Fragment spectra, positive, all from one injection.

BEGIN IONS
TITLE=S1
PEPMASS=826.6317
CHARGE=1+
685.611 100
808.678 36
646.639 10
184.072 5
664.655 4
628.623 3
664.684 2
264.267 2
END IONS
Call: Ion formula C47H89NO8P+; adduct and structure open. RT = 492 s.
Assigned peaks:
- 685.611 = C45H81O4+ (C2H8NO4P lost)

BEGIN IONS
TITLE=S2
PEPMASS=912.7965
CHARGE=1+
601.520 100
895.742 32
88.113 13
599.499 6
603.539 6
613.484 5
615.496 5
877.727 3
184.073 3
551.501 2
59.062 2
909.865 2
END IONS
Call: Ion C58H106NO6+, likely [M+NH4]+ of C58H102O6; structure open. Class: Glycerolipids. RT = 588 s.
Assigned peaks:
- 615.496 = C39H67O5+
- 613.484 = C39H65O5+
- 601.520 = C39H69O4+
- 599.499 = C39H67O4+

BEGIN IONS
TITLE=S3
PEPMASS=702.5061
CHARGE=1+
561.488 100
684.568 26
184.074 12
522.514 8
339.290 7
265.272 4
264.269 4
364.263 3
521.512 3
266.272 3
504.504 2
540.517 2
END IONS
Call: Ion formula C38H73NO8P+; adduct and structure open. RT = 364 s.
Assigned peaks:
- 561.488 = C36H65O4+ (C2H8NO4P lost)
- 339.290 = C21H39O3+
- 264.269 = C18H34N+

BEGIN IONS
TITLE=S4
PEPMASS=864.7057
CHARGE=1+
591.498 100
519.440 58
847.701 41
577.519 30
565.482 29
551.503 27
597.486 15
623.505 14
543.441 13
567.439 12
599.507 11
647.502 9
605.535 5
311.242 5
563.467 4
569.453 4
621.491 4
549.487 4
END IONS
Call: Ion formula C55H94NO6+; adduct and structure open. Class: Glycerolipids. RT = 573 s.
Assigned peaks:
- 847.701 = C55H93NO5+•
- 647.502 = C43H67O4+
- 623.505 = C41H67O4+
- 597.486 = C39H65O4+
- 591.498 = C37H67O5+
- 577.519 = C37H69O4+
- 569.453 = C37H61O4+
- 567.439 = C37H59O4+
- 565.482 = C35H65O5+
- 563.467 = C35H63O5+
- 551.503 = C35H67O4+
- 543.441 = C35H59O4+
- 519.440 = C33H59O4+

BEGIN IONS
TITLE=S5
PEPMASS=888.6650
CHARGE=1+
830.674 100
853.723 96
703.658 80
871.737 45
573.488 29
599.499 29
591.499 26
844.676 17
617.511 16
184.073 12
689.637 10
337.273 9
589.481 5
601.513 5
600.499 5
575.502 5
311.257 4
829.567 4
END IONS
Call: PS 43:1, C49H94NO10P, [M+H]+; phosphatidylserine by its class-specific fragments. RT = 526 s.
Assigned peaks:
- 844.676 = C48H95NO8P+ (CO2 lost)
- 703.658 = C46H87O4+ (C3H8NO6P lost)
- 617.511 = C39H69O5+
- 591.499 = C37H67O5+
- 589.481 = C37H65O5+
- 575.502 = C37H67O4+
- 573.488 = C37H65O4+
- 337.273 = C21H37O3+
- 311.257 = C19H35O3+

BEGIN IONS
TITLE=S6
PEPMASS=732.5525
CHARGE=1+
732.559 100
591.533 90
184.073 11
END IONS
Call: Formula only (level 4): ion C40H79NO8P+; adduct uncertain. RT = 434 s.
Assigned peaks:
- 732.559 = precursor
- 591.533 = C38H71O4+ (C2H8NO4P lost)
- 184.073 = C5H15NO4P+

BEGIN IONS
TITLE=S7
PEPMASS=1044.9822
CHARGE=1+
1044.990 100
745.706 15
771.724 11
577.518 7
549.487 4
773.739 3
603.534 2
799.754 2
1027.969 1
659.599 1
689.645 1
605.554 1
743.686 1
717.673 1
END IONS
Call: Tentative composition C67H130NO6+. RT = 734 s.
Assigned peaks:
- 1044.990 = precursor
- 799.754 = C53H99O4+
- 773.739 = C51H97O4+
- 771.724 = C51H95O4+
- 745.706 = C49H93O4+
- 743.686 = C49H91O4+
- 717.673 = C47H89O4+
- 689.645 = C45H85O4+
- 659.599 = C43H79O4+
- 603.534 = C39H71O4+
- 577.518 = C37H69O4+

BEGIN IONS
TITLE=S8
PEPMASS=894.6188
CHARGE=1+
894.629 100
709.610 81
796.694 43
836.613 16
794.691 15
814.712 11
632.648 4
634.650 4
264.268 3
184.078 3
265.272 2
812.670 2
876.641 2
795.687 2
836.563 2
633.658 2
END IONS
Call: Lipid: PS 44:5 (C50H88NO10P, [M+H]+). RT = 431 s.
Assigned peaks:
- 894.629 = precursor
- 836.613 = C48H87NO8P+ (C2H2O2 lost)
- 634.650 = C42H84NO2+
- 264.268 = C18H34N+

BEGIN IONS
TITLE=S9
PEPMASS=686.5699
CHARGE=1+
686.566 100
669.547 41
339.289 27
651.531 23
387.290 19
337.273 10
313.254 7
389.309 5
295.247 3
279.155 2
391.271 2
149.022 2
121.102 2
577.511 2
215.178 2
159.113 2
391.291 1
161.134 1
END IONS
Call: [M+NH4]+ of DG 40:6, C43H72O5 (rule-based lipid annotation). Sum composition; the individual chains are not resolved. RT = 461 s.
Assigned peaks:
- 686.566 = precursor
- 669.547 = C43H73O5+ (NH3 lost)
- 651.531 = C43H71O4+ (H2O + NH3 lost)
- 387.290 = C25H39O3+
- 339.289 = C21H39O3+
- 337.273 = C21H37O3+
- 121.102 = C9H13+

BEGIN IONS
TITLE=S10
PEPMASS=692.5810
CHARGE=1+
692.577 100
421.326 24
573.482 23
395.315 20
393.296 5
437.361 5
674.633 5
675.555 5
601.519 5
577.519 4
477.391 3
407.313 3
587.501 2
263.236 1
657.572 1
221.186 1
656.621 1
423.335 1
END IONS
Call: Level 3: TG 39:3 | C42H74O6 | [M+NH4]+. Only the total of carbons and double bonds is known. RT = 502 s.
Assigned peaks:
- 692.577 = precursor
- 675.555 = C42H75O6+ (NH3 lost)
- 601.519 = C39H69O4+ (C3H9NO2 lost)
- 587.501 = C38H67O4+ (C4H11NO2 lost)
- 577.519 = C37H69O4+ (C5H9NO2 lost)
- 477.391 = C30H53O4+
- 437.361 = C27H49O4+
- 407.313 = C25H43O4+
- 395.315 = C24H43O4+
- 263.236 = C18H31O+

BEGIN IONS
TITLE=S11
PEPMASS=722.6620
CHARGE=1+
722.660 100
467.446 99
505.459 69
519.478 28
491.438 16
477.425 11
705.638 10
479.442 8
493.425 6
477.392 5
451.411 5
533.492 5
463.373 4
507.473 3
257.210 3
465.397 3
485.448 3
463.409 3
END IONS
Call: Tentative composition C45H88NO5+. RT = 583 s.
Assigned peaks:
- 722.660 = precursor
- 705.638 = C45H85O5+ (NH3 lost)
- 533.492 = C35H65O3+ (C10H23NO2 lost)
- 519.478 = C34H63O3+
- 505.459 = C33H61O3+
- 493.425 = C31H57O4+
- 467.446 = C30H59O3+
- 451.411 = C29H55O3+

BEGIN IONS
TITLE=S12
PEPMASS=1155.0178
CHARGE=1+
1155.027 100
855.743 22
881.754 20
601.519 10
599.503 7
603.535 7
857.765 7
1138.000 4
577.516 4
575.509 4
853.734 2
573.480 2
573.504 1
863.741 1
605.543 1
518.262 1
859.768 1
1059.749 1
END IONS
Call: Ion formula C73H136NO8+; adduct and structure open. Class: Glycerolipids. RT = 674 s.
Assigned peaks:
- 1155.027 = precursor
- 1138.000 = C73H133O8+ (NH3 lost)
- 881.754 = C57H101O6+
- 855.743 = C55H99O6+

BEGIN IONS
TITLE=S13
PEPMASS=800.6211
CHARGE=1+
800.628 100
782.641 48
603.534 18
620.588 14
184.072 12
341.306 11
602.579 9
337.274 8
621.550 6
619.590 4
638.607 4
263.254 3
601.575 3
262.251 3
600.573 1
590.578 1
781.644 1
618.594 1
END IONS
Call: Formula only (level 4): ion C45H86NO10+; adduct uncertain. RT = 440 s.
Assigned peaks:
- 800.628 = precursor
- 638.607 = C40H80NO4+ (C5H6O6 lost)
- 621.550 = C42H71NO2+•
- 620.588 = C44H76O+•
- 603.534 = C39H71O4+ (C6H15NO6 lost)
- 602.579 = C44H74+•
- 601.575 = C37H77O5+ (C8H9NO5 lost)
- 337.274 = C21H37O3+
- 262.251 = C18H32N+
- 184.072 = C9H12O4+•

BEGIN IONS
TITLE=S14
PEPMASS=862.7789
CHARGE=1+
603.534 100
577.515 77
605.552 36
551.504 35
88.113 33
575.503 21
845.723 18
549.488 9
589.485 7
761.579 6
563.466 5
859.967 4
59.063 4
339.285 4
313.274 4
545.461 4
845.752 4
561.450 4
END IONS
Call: Ion C54H104NO6+, likely [M+NH4]+ of C54H100O6; structure open. Class: Glycerolipids. RT = 595 s.
Assigned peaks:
- 605.552 = C39H73O4+
- 603.534 = C39H71O4+
- 577.515 = C37H69O4+
- 575.503 = C37H67O4+
- 563.466 = C35H63O5+
- 551.504 = C35H67O4+
- 549.488 = C35H65O4+
- 313.274 = C19H37O3+

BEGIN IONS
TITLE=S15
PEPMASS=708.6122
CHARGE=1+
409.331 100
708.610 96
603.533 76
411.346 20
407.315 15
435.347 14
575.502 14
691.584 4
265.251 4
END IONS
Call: Ion C43H82NO6+, likely [M+NH4]+ of C43H78O6; structure open. RT = 537 s.
Assigned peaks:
- 708.610 = precursor
- 691.584 = C43H79O6+ (NH3 lost)
- 603.533 = C39H71O4+ (C4H11NO2 lost)
- 575.502 = C37H67O4+ (C6H15NO2 lost)
- 435.347 = C27H47O4+
- 411.346 = C25H47O4+
- 409.331 = C25H45O4+
- 407.315 = C25H43O4+

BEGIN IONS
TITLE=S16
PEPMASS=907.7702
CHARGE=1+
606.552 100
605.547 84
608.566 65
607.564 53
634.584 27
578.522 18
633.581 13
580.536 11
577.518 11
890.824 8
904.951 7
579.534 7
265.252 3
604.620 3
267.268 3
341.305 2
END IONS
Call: Tentative composition C57H104NaO6+. RT = 661 s.
Assigned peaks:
- 633.581 = C41H77O4+
- 579.534 = C37H71O4+

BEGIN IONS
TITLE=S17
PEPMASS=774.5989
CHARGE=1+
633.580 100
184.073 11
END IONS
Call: Ion formula C43H85NO8P+; adduct and structure open. RT = 483 s.
Assigned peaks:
- 633.580 = C41H77O4+ (C2H8NO4P lost)
- 184.073 = C5H15NO4P+

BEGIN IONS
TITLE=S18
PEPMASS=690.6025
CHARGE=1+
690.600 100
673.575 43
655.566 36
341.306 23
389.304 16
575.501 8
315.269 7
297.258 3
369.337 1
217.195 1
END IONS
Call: Ion formula C43H80NO5+; adduct and structure open. Class: Glycerolipids. RT = 509 s.
Assigned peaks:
- 690.600 = precursor
- 673.575 = C43H77O5+ (NH3 lost)
- 655.566 = C43H75O4+ (H2O + NH3 lost)
- 575.501 = C37H67O4+ (C6H13NO lost)
- 389.304 = C25H41O3+
- 341.306 = C24H39N+•
- 297.258 = C22H33+

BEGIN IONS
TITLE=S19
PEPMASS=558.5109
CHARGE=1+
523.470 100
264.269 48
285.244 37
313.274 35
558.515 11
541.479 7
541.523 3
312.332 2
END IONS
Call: Ion formula C33H68NO5+; adduct and structure open. RT = 444 s.
Assigned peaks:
- 541.479 = C33H65O5+ (NH3 lost)
- 523.470 = C33H63O4+ (H2O + NH3 lost)
- 313.274 = C19H37O3+
- 285.244 = C20H31N+•
- 264.269 = C18H34N+

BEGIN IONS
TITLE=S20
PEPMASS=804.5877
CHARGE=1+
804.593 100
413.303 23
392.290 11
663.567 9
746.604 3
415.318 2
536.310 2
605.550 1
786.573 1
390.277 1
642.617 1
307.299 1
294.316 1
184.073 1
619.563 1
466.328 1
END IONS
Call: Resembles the [M+H]+ spectrum of PE O-40:7 (m/z 776.5589); the precursor differs by +C2H4. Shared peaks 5, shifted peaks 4. That gives C47H82NO7P ([M+H]+). The scaffold is a hypothesis. RT = 453 s.
Assigned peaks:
- 804.593 = precursor
- 536.310 = C29H47NO6P+
- 392.290 = C20H43NO4P+
- 307.299 = C21H39O+
- 294.316 = C20H40N+
- 184.073 = C5H15NO4P+

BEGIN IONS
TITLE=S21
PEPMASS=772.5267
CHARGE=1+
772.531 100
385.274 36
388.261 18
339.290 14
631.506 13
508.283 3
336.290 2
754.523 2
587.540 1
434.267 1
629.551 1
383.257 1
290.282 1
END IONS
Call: Level 3: C45H74NO7P | [M+H]+ | PE O-40:9 or isomer. RT = 380 s.
Assigned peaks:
- 772.531 = precursor
- 508.283 = C27H43NO6P+
- 385.274 = C25H37O3+
- 290.282 = C20H36N+

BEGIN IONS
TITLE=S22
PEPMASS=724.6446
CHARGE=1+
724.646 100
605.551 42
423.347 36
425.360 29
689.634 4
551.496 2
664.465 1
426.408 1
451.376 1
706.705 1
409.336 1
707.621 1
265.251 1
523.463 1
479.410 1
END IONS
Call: Ion C44H86NO6+, likely [M+NH4]+ of C44H82O6; structure open. RT = 567 s.
Assigned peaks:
- 724.646 = precursor
- 605.551 = C39H73O4+ (C5H13NO2 lost)
- 425.360 = C26H49O4+
- 423.347 = C26H47O4+

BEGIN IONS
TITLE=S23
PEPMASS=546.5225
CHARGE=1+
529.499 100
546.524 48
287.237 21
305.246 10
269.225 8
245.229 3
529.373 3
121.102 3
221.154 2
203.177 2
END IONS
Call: Ion formula C36H68NO2+; adduct and structure open. RT = 557 s.
Assigned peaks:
- 546.524 = precursor
- 529.499 = C36H65O2+ (NH3 lost)
- 305.246 = C20H33O2+
- 287.237 = C20H31O+
- 269.225 = C20H29+

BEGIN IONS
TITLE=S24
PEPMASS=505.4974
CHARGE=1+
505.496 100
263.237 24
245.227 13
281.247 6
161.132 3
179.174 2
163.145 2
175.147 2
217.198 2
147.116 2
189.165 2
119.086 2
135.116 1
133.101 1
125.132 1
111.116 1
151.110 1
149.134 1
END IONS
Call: Ion C34H65O2+, likely [M+H]+ of C34H64O2; structure open. RT = 564 s.
Assigned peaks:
- 505.496 = precursor
- 281.247 = C18H33O2+
- 263.237 = C18H31O+
- 245.227 = C18H29+
- 175.147 = C13H19+
- 161.132 = C12H17+
- 147.116 = C11H15+
- 135.116 = C10H15+
- 133.101 = C10H13+
- 125.132 = C9H17+
Chance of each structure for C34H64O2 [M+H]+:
- Palmityl linoleate, CCCCCC=CCC=CCCCCCCCC(=O)OCCCCCCCCCCCCCCCC, p=30%
- 2-hexyldecyl (9Z,12Z)-octadeca-9,12-dienoate, CCCCCC=CCC=CCCCCCCCC(=O)OCC(CCCCCC)CCCCCCCC, p=6%
- 13-methylpentadecyl (9Z,12Z)-octadeca-9,12-dienoate, CCCCCC=CCC=CCCCCCCCC(=O)OCCCCCCCCCCCCC(C)CC, p=5%
- 14-methylpentadecyl (9Z,12Z)-octadeca-9,12-dienoate, CCCCCC=CCC=CCCCCCCCC(=O)OCCCCCCCCCCCCCC(C)C, p=4%
- not listed, p=55%

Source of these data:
Organism: Mus musculus
Time: 24 weeks of age
Strain: C57BL/6
Material: sciatic nerve
Treatment: high-fat diet plus streptozotocin
Project: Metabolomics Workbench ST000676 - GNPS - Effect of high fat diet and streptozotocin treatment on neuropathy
